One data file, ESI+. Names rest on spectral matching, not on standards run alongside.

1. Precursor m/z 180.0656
abundant: 105.034 [C7H5O+ (C2H5NO2 lost)] / 111.968. less abundant: 139.963. low abundance: 70.942 / 75.980 / 79.054 / 86.097 / 88.952 / 91.888 / 95.049 / 95.912 / 106.037 / 107.049 / 112.967 / 121.065 / 123.081 / 129.979 / 134.060 / 135.044 [C8H7O2+ (CH3NO lost)] / 136.048 / 136.112 / 139.039 / 153.139 / 155.068 / 157.974 / 159.136 / 162.085 / 174.985.
What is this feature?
Composition C9H10NO3+; not identified further. Likely class: Benzene and substituted derivatives. Eluted at 113 s.

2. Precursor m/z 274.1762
abundant: 86.096 [C5H12N+ (C7H12N2O4 lost)] / 157.134 [C8H17N2O+ (C4H7NO3 lost)]. less abundant: 130.086 [C6H12NO2+ (C6H12N2O2 lost)] / 185.129 [C9H17N2O2+ (C3H7NO2 lost)]. low abundance: 70.065 [C4H8N+] / 72.081 [C4H10N+] / 75.064 / 84.081 [C5H10N+ (C7H14N2O4 lost)] / 84.916 / 112.076 / 125.116 / 133.944 / 158.137 / 186.185 / 222.183.
What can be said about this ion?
Ion C12H24N3O4+, likely [M+H]+ of C12H23N3O4; structure open. Likely class: Polypeptides. Eluted at 34 s.
Possible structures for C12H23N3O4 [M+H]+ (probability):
Ile-Ala-Ala, CCC(C)C(N)C(=O)NC(C)C(=O)NC(C)C(=O)O 0.15
Leu-Ala-Ala, CC(C)CC(N)C(=O)NC(C)C(=O)NC(C)C(=O)O 0.11
not listed 0.74

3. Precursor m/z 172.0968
abundant: 100.112 [C6H14N+ (C2O3 lost)] / 130.967 / 148.977 / 154.086 [C8H12NO2+ (H2O lost)]. less abundant: 89.940 / 150.014 / 172.097 [C8H14NO3+ (precursor)]. low abundance: 72.045 [C3H6NO+ (C5H8O2 lost)] / 72.081 [C4H10N+ (C4H4O3 lost)] / 84.960 / 89.071 / 90.948 / 100.039 / 107.950 / 111.081 / 122.019 / 125.096 / 125.961 / 126.091 [C7H12NO+ (CH2O2 lost)] / 128.144 / 131.930 / 131.951 / 132.004 / 142.147 / 149.941 / 149.961 / 155.089 / 167.972.
Best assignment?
Ion C8H14NO3+, likely [M+H]+ of C8H13NO3; structure open. Eluted at 74 s.

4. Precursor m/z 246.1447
abundant: 86.096 [C5H12N+ (C5H8N2O4 lost)] / 87.055 [C3H7N2O+ (C7H13NO3 lost)] / 124.087 [C6H10N3+ (C4H10O4 lost)] / 141.102 [C7H13N2O+ (C3H7NO3 lost)] / 166.086 [C9H12NO2+ (CH8N2O2 lost)] / 187.108 [C8H15N2O3+ (C2H5NO lost)] / 212.092 / 229.118 [C10H17N2O4+ (NH3 lost)]. less abundant: 69.070 [C5H9+ (C5H11N3O4 lost)] / 72.081 [C4H10N+ (C6H10N2O4 lost)] / 98.024 [C4H4NO2+ (C6H16N2O2 lost)] / 110.024 [C5H4NO2+ (C5H16N2O2 lost)] / 113.107 [C6H13N2+ (C4H7NO4 lost)] / 116.071 [C5H10NO2+ (C5H10N2O2 lost)] / 132.102 [C6H14NO2+ (C4H6N2O2 lost)] / 143.118 [C7H15N2O+ (C3H5NO3 lost)] / 155.118 [C8H15N2O+ (C2H5NO3 lost)] / 183.113 [C9H15N2O2+ (CH5NO2 lost)] / 200.139 [C9H18N3O2+ (CH2O2 lost)] / 224.927. low abundance: 84.081 [C5H10N+ (C5H10N2O4 lost)] / 104.053 / 124.039 [C6H6NO2+ (C4H14N2O2 lost)] / 167.090 / 169.097 [C8H13N2O2+ (C2H7NO2 lost)] / 213.096 / 230.122 / 246.145 [C10H20N3O4+ (precursor)].
What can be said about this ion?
Ion C10H20N3O4+, likely [M+H]+ of C10H19N3O4; structure open. Likely class: Carboxylic acids and derivatives. Eluted at 33 s.
Possible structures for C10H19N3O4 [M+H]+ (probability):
Asparaginyl-Isoleucine, CCC(C)C(NC(=O)C(N)CC(N)=O)C(=O)O 0.18
Asn-Leu, CC(C)CC(NC(=O)C(N)CC(N)=O)C(=O)O 0.04
not listed 0.78

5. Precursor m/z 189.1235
abundant: 72.081 [C4H10N+ (C4H7NO3 lost)] / 86.096 [C5H12N+ (C3H5NO3 lost)] / 118.086 [C5H12NO2+ (C3H5NO lost)]. less abundant: 84.081 [C5H10N+ (C3H7NO3 lost)] / 130.050 [C5H8NO3+ (C3H9N lost)] / 130.087 [C6H12NO2+ (C2H5NO lost)] / 143.118 [C7H15N2O+ (CH2O2 lost)] / 144.102 [C7H14NO2+ (CH3NO lost)]. low abundance: 57.034 / 60.081 [C3H10N+ (C5H7NO3 lost)] / 69.034 [C4H5O+ (C4H12N2O2 lost)] / 69.070 [C5H9+ (C3H8N2O3 lost)] / 70.065 [C4H8N+ (C4H9NO3 lost)] / 84.044 [C4H6NO+ (C4H11NO2 lost)] / 86.060 / 87.100 / 97.029 / 102.055 [C4H8NO2+ (C4H9NO lost)] / 119.090 / 126.128 / 128.951 / 142.069 / 144.065 [C6H10NO3+ (C2H7N lost)] / 144.138 / 148.061 / 170.081 / 172.097 [C8H14NO3+ (NH3 lost)] / 189.124 [C8H17N2O3+ (precursor)].
Which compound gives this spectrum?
Ion C8H17N2O3+, likely [M+H]+ of C8H16N2O3; structure open. Eluted at 22 s.

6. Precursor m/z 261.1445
abundant: 84.044 [C4H6NO+ (C7H15NO4 lost)] / 86.096 [C5H12N+ (C6H9NO5 lost)] / 132.102 [C6H14NO2+ (C5H7NO3 lost)] / 197.129 [C10H17N2O2+ (CH2O2 + H2O lost)] / 243.134 [C11H19N2O4+ (H2O lost)]. less abundant: 102.055 [C4H8NO2+ (C7H13NO3 lost)] / 129.066 [C5H9N2O2+ (C6H12O3 lost)] / 141.066 [C6H9N2O2+ (C5H12O3 lost)] / 225.123 [C11H17N2O3+ (2 H2O lost)]. low abundance: 53.032 / 54.951 / 69.961 / 87.100 / 130.087 [C6H12NO2+ (C5H9NO3 lost)] / 174.961 / 179.005 / 198.133 / 211.238.
Annotation?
Ion C11H21N2O5+, likely [M+H]+ of C11H20N2O5; structure open. Likely class: Carboxylic acids and derivatives. Eluted at 40 s.
Possible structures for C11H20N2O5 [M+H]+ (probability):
Glu-Leu, CC(C)CC(NC(=O)C(N)CCC(=O)O)C(=O)O 0.50
glutamylisoleucine, CCC(C)C(NC(=O)C(N)CCC(=O)O)C(=O)O 0.04
not listed 0.46

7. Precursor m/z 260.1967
abundant: 84.081 [C5H10N+ (C7H16N2O3 lost)] / 86.096 [C5H12N+ (C7H14N2O3 lost)]. less abundant: 72.081 [C4H10N+ (C8H16N2O3 lost)] / 114.066 [C4H8N3O+ (C8H18O2 lost)] / 129.102 [C6H13N2O+ (C6H13NO2 lost)] / 130.087 [C6H12NO2+ (C6H14N2O lost)] / 143.118 [C7H15N2O+ (C5H11NO2 lost)] / 148.061 / 260.197 [C12H26N3O3+ (precursor)]. low abundance: 69.070 / 70.065 / 84.045 / 85.029 / 85.084 / 87.100 / 101.107 / 112.076 [C6H10NO+ (C6H16N2O2 lost)] / 118.086 / 130.050 [C5H8NO3+ (C7H18N2 lost)] / 136.076 / 144.102 / 147.077 [C5H11N2O3+ (C7H15N lost)] / 147.113 [C6H15N2O2+ (C6H11NO lost)] / 171.113 / 180.102 / 216.033 / 228.098 / 243.171 [C12H23N2O3+ (NH3 lost)].
Identity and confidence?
Ion C12H26N3O3+, likely [M+H]+ of C12H25N3O3; structure open. Likely class: Carboxylic acids and derivatives. Eluted at 23 s.
Possible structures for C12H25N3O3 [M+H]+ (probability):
isoleucyl-lysine, CCC(C)C(N)C(=O)NC(CCCCN)C(=O)O 0.17
leucyllysine, CC(C)CC(N)C(=O)NC(CCCCN)C(=O)O 0.10
H-Lys-Leu-OH, CC(C)CC(NC(=O)C(N)CCCCN)C(=O)O 0.04
Lysyl-Isoleucine, CCC(C)C(NC(=O)C(N)CCCCN)C(=O)O 0.04
not listed 0.65

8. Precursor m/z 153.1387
abundant: 72.081 [C4H10N+ (C5H7N lost)] / 136.112 [C9H14N+ (NH3 lost)]. less abundant: 82.065 [C5H8N+ (C4H9N lost)] / 113.964 / 153.139 [C9H17N2+ (precursor)]. low abundance: 51.940 / 67.935 / 70.065 / 72.937 / 73.084 / 83.930 / 84.011 / 90.948 / 93.070 / 94.065 / 95.086 / 102.022 / 107.001 / 108.081 / 111.081 / 111.968 / 112.006 / 126.092 / 130.017 / 131.951 / 131.974 / 137.116 / 149.961.
What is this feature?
Composition C9H17N2+; not identified further. This ion alone may not settle the call. Eluted at 75 s.

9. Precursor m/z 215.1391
abundant: 70.065 [C4H8N+ (C6H11NO3 lost)] / 215.139 [C10H19N2O3+ (precursor)]. less abundant: 72.081 [C4H10N+ (C6H9NO3 lost)] / 84.081 [C5H10N+ (C5H9NO3 lost)] / 129.102 [C6H13N2O+ (C4H6O2 lost)]. low abundance: 56.965 / 71.049 / 71.069 / 84.960 / 86.096 / 112.076 / 113.964 / 115.964 / 116.071 / 130.050 / 130.086 [C6H12NO2+ (C4H7NO lost)] / 147.113 / 152.071 / 154.123 / 156.981 / 169.134 / 174.991 / 179.082 / 193.002 / 197.092 / 198.076 / 200.129 / 206.070.
Which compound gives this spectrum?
Ion C10H19N2O3+, likely [M+H]+ of C10H18N2O3; structure open. Likely class: Carboxylic acids and derivatives. Eluted at 22 s.

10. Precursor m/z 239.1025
abundant: 136.076 [C8H10NO+ (C3H5NO3 lost)] / 165.054 [C9H9O3+ (C2H6N2O lost)] / 182.081 [C9H12NO3+ (C2H3NO lost)] / 193.098 [C10H13N2O2+ (CH2O2 lost)]. less abundant: 70.065 [C4H8N+ (C7H7NO4 lost)] / 72.081 [C4H10N+ (C7H5NO4 lost)] / 84.081 [C5H10N+ (C6H5NO4 lost)] / 89.060 / 110.060 / 137.079 / 239.102 [C11H15N2O4+ (precursor)]. low abundance: 84.960 / 90.977 / 120.081 [C8H10N+ (C3H5NO4 lost)] / 123.044 [C7H7O2+ (C4H8N2O2 lost)] / 124.087 / 127.899 / 133.086 / 137.060 / 137.071 / 152.071 / 179.081 / 180.066 / 183.085 / 193.003 / 194.118 / 216.950 / 234.960.
Which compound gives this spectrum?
C11H14N2O4, [M+H]+: Gly-Tyr or an isomer (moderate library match). NCC(=O)NC(Cc1ccc(O)cc1)C(=O)O. (Carboxylic acids and derivatives). Eluted at 27 s.

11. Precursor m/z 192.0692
abundant: 56.050 [C3H6N+ (C4H8O3S lost)] / 98.060 [C5H8NO+ (C2H6O2S lost)] / 104.053 [C4H10NS+ (C3H4O3 lost)] / 133.032 [C5H9O2S+ (C2H5NO lost)] / 144.066 [C6H10NO3+ (CH4S lost)] / 150.058 [C5H12NO2S+ (C2H2O lost)]. less abundant: 61.011 [C2H5S+ (C5H9NO3 lost)] / 128.020 / 141.971 / 146.064 [C6H12NOS+ (CH2O2 lost)] / 170.973. low abundance: 58.066 / 59.050 / 82.933 / 102.055 [C4H8NO2+ (C3H6OS lost)] / 105.056 / 107.960 / 117.054 / 133.065 / 135.044 / 142.978 / 145.069 / 147.957 / 156.958 / 170.915 / 174.058 [C7H12NO2S+ (H2O lost)] / 185.869 / 188.925.
Annotation?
Putatively N-acetyl-dl-methionine (C7H13NO3S, [M+H]+): CSCCC(NC(C)=O)C(=O)O Ambiguous: CCCC(=O)NC(CS)C(=O)O fits too. Compound class: Organic acids and derivatives > Carboxylic acids and derivatives. Eluted at 67 s.

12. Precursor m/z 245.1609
abundant: 70.065 [C4H8N+ (C6H13N3O3 lost)] / 86.096 [C5H12N+ (C5H9N3O3 lost)] / 100.076 [C5H10NO+ (C5H11N3O2 lost)] / 116.071 [C5H10NO2+ (C5H11N3O lost)] / 245.161 [C10H21N4O3+ (precursor)]. less abundant: 72.081 [C4H10N+ (C6H11N3O3 lost)] / 84.081 [C5H10N+ (C5H11N3O3 lost)] / 97.065 [C6H9O+ (C4H12N4O2 lost)] / 102.037 / 115.087 [C5H11N2O+ (C5H10N2O2 lost)] / 118.086 [C5H12NO2+ (C5H9N3O lost)] / 123.092 [C7H11N2+ (C3H10N2O3 lost)] / 124.076 [C7H10NO+ (C3H11N3O2 lost)] / 124.087 [C6H10N3+ (C4H11NO3 lost)] / 130.087 [C6H12NO2+ (C4H9N3O lost)] / 132.066 [C5H10NO3+ (C5H11N3 lost)] / 158.092 [C6H12N3O2+ (C4H9NO lost)] / 168.065 / 175.119 [C6H15N4O2+ (C4H6O lost)] / 183.113 [C9H15N2O2+ (CH6N2O lost)] / 185.129 [C9H17N2O2+ (CH4N2O lost)] / 186.113 [C9H16NO3+ (CH5N3 lost)] / 200.129 / 228.134 [C10H18N3O3+ (NH3 lost)]. low abundance: 85.011 / 98.060 [C5H8NO+ (C5H13N3O2 lost)] / 113.071 [C5H9N2O+ (C5H12N2O2 lost)] / 221.930.
Best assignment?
Ion C10H21N4O3+, likely [M+H]+ of C10H20N4O3; structure open. Likely class: Carboxylic acids and derivatives. Eluted at 27 s.
Possible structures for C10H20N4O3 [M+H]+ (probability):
C4:0 N-Acyl Arginine, CCCC(=O)NC(CCCNC(=N)N)C(=O)O (in silico) 0.08
butanoyl 2-amino-5-(diaminomethylideneamino)pentanoate, CCCC(=O)OC(=O)C(N)CCCN=C(N)N 0.06
not listed 0.86

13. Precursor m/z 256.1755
abundant: 58.066 / 89.060 [C4H9O2+ (C6H17NO4 lost)] / 133.086 [C6H13O3+ (C4H13NO3 lost)] / 239.149 [C10H23O6+ (NH3 lost)]. less abundant: 123.117 [C9H15+ (CH11NO6 lost)]. low abundance: 81.070 / 84.081 / 86.097 / 87.946 / 90.063 / 91.889 / 104.107 / 134.090 / 151.097 [C6H15O4+ (C4H11NO2 lost)] / 177.113 [C8H17O4+ (C2H9NO2 lost)] / 194.944 / 216.950 / 232.924 / 240.153 / 243.197.
What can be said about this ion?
Composition C10H26NO6+; not identified further. Likely class: Organooxygen compounds. Eluted at 57 s.

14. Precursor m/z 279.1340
abundant: 116.071 [C5H10NO2+ from *N1CCCC1C(=O)O] / 136.076 [C8H10NO+ tyrosine immonium]. less abundant: 70.065 [C4H8N+ pyrrolinium (proline/pyrrolidine immonium)] / 72.081 [C4H10N+] / 279.133 [C14H19N2O4+ (precursor)]. low abundance: 74.060 / 80.948 / 85.028 [C4H5O2+ (C10H14N2O2 lost)] / 90.977 / 91.054 [C7H7+ benzyl/tropylium] / 91.889 / 114.055 [C5H8NO2+ from *N1CCCC1C(=O)O] / 117.074 / 119.049 [C8H7O+ (C6H12N2O3 lost)] / 120.081 [C8H10N+ phenylalanine immonium] / 137.079 / 143.108 / 147.044 [C9H7O2+ (C5H12N2O2 lost)] / 149.023 [C8H5O3+ (C6H14N2O lost)] / 182.081 / 206.178 / 207.265 / 215.139 / 216.951 / 235.144 / 245.722 / 262.107 [C14H16NO4+ (NH3 lost)] / 262.154.
What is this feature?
tyrosyl-proline, C14H18N2O4, [M+H]+, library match (level 2). SMILES NC(Cc1ccc(O)cc1)C(=O)N1CCCC1C(=O)O. Compound class: Carboxylic acids and derivatives. Eluted at 39 s.

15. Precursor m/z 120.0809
abundant: 120.081 [C8H10N+ (precursor)]. less abundant: 103.054 [C8H7+ (NH3 lost)]. low abundance: 91.054 [C7H7+ (CH3N lost)] / 93.070 [C7H9+ (HCN lost)] / 94.073 / 95.049 / 104.058.
Best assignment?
Composition C8H10N+; not identified further. Eluted at 31 s.

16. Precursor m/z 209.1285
abundant: 209.129 [C11H17N2O2+ (precursor)]. less abundant: 149.108 [C9H13N2+ (C2H4O2 lost)] / 191.118 [C11H15N2O+ (H2O lost)]. low abundance: 56.975 / 70.065 [C4H8N+ (C7H9NO2 lost)] / 74.912 / 80.948 / 83.956 / 87.044 [C4H7O2+ (C7H10N2 lost)] / 97.933 / 103.039 / 105.034 [C7H5O+ (C4H12N2O lost)] / 109.101 [C8H13+ (C3H4N2O2 lost)] / 114.014 / 126.843 / 149.060 [C9H9O2+ (C2H8N2 lost)] / 150.923 / 151.039 / 186.968 / 192.102 [C11H14NO2+ (NH3 lost)] / 192.121 / 203.938.
Which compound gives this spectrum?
Composition C11H17N2O2+; not identified further. Eluted at 38 s.

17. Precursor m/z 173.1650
abundant: 86.096 [C5H12N+ (C4H9NO lost)] / 156.138 [C9H18NO+ (NH3 lost)] / 173.165 [C9H21N2O+ (precursor)]. low abundance: 69.070 / 71.049 [C4H7O+ (C5H14N2 lost)] / 72.081 / 87.100 / 88.076 / 90.903 / 100.076 [C5H10NO+ (C4H11N lost)] / 100.112 / 103.123 [C5H15N2+ (C4H6O lost)] / 105.935 / 114.091 [C6H12NO+ (C3H9N lost)] / 123.946 / 128.143 / 128.951 / 131.118 [C6H15N2O+ (C3H6 lost)] / 131.930 / 146.961 / 149.940 / 149.961 / 150.015 / 151.937 / 157.141.
What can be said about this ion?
Ion C9H21N2O+, likely [M+H]+ of C9H20N2O; structure open. Likely class: Carboximidic acids and derivatives. Eluted at 28 s.
Possible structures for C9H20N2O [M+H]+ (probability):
N-(5-aminopentyl)butanamide, CCCC(=O)NCCCCCN (in silico) 0.11
N-(5-aminopentyl)-2-methylpropanamide, CC(C)C(=O)NCCCCCN 0.05
not listed 0.84

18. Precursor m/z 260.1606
abundant: 83.060 [C4H7N2+ (C7H15NO4 lost)] / 84.044 [C4H6NO+ (C7H16N2O3 lost)] / 86.096 [C5H12N+ (C6H10N2O4 lost)] / 132.102 [C6H14NO2+ (C5H8N2O2 lost)] / 197.129 [C10H17N2O2+ (CH5NO2 lost)] / 242.150 [C11H20N3O3+ (H2O lost)] / 243.134 [C11H19N2O4+ (NH3 lost)]. less abundant: 84.081 [C5H10N+ (C6H12N2O4 lost)] / 129.066 [C5H9N2O2+ (C6H13NO2 lost)] / 143.118 [C7H15N2O+ (C4H7NO3 lost)] / 196.145 [C10H18N3O+ (CH2O2 + H2O lost)] / 198.132 / 214.144 / 243.154. low abundance: 70.027 / 70.065 [C4H8N+ (C7H14N2O4 lost)] / 72.081 [C4H10N+ (C7H12N2O4 lost)] / 81.033 [C5H5O+ (C6H17N3O3 lost)] / 83.049 [C5H7O+ (C6H15N3O3 lost)] / 88.039 [C3H6NO2+ (C8H16N2O2 lost)] / 90.066 / 97.028 [C5H5O2+ (C6H17N3O2 lost)] / 157.134 [C8H17N2O+ (C3H5NO3 lost)] / 174.149 [C9H20NO2+ (C2H2N2O2 lost)] / 182.044 / 216.121 / 237.908 / 242.065.
What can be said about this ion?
Ion C11H22N3O4+, likely [M+H]+ of C11H21N3O4; structure open. Likely class: Carboxylic acids and derivatives. Eluted at 33 s.
Possible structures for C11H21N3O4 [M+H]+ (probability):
Gln-Ile, CCC(C)C(NC(=O)C(N)CCC(N)=O)C(=O)O 0.10
Gln-Leu, CC(C)CC(NC(=O)C(N)CCC(N)=O)C(=O)O 0.06
not listed 0.84

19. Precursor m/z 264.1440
abundant: 86.096 [C5H12N+ (C6H10O6 lost)] / 200.129 [C10H18NO3+ (CH2O2 + H2O lost)] / 228.123 [C11H18NO4+ (2 H2O lost)] / 246.134 [C11H20NO5+ (H2O lost)]. less abundant: 122.071 / 131.058 / 144.048 / 182.118 [C10H16NO2+ (CH6O4 lost)] / 201.132 / 218.139 [C10H20NO4+ (CH2O2 lost)] / 247.137. low abundance: 70.065 [C4H8N+ (C7H14O6 lost)] / 72.081 [C4H10N+ (C7H12O6 lost)] / 81.034 / 84.081 [C5H10N+ (C6H12O6 lost)] / 85.028 / 87.031 / 88.039 [C3H6NO2+ (C8H16O4 lost)] / 98.096 [C6H12N+ (C5H10O6 lost)] / 99.044 / 126.055 / 130.086 [C6H12NO2+ (C5H10O4 lost)] / 132.102 [C6H14NO2+ (C5H8O4 lost)] / 164.107 [C10H14NO+ (CH8O5 lost)] / 201.124 / 210.113 / 229.126 / 264.144 [C11H22NO6+ (precursor)].
Best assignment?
Ion C11H22NO6+, likely [M+H]+ of C11H21NO6; structure open. Likely class: Carboxylic acids and derivatives. Eluted at 23 s.
Possible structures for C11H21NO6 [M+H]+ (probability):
CC(C)CC(NCC(=O)C(O)C(O)CO)C(=O)O 0.19
CC(C)CC(NCC1(O)OCC(O)C1O)C(=O)O (in silico) 0.06
not listed 0.75

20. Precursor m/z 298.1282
abundant: 120.081 [C8H10N+ (C6H10O6 lost)] / 234.112 [C13H16NO3+ (CH2O2 + H2O lost)] / 262.107 [C14H16NO4+ (2 H2O lost)] / 280.118 [C14H18NO5+ (H2O lost)]. less abundant: 70.065 [C4H8N+] / 84.081 [C5H10N+] / 85.029 [C4H5O2+] / 131.058 / 132.081 [C9H10N+ (C5H10O6 lost)] / 166.086 [C9H12NO2+ (C5H8O4 lost)] / 198.092 [C13H12NO+ (CH8O5 lost)] / 216.102 [C13H14NO2+ (CH6O4 lost)] / 235.116 / 252.123 [C13H18NO4+ (CH2O2 lost)] / 281.122. low abundance: 72.081 [C4H10N+] / 73.065 [C4H9O+] / 91.054 [C7H7+] / 97.029 [C5H5O2+] / 99.044 [C5H7O2+ (C9H13NO4 lost)] / 105.070 [C8H9+ (C6H11NO6 lost)] / 112.051 / 127.039 [C6H7O3+ (C8H13NO3 lost)] / 144.081 [C10H10N+ (C4H10O6 lost)] / 145.050 [C6H9O4+ (C8H11NO2 lost)] / 162.092 [C10H12NO+ (C4H8O5 lost)] / 198.858 / 263.112.
Which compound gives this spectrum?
Ion C14H20NO6+, likely [M+H]+ of C14H19NO6; structure open. Likely class: Carboxylic acids and derivatives. Eluted at 34 s.
Possible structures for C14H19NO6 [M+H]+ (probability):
O=C(O)C(Cc1ccccc1)NCC1(O)OCC(O)C1O 0.24
O=C(O)C(Cc1ccccc1)NCC(=O)C(O)C(O)CO 0.19
not listed 0.57

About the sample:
Source: Homo sapiens
Acquired on: Q Exactive
Study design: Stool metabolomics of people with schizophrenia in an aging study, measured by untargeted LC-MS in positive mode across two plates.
Method: positive mode, Q Exactive
Material: stool
Clinical group: schizophrenia
Dataset: Schizophrenia and aging study
Keywords: Metabolomics, Stool, LC/MS
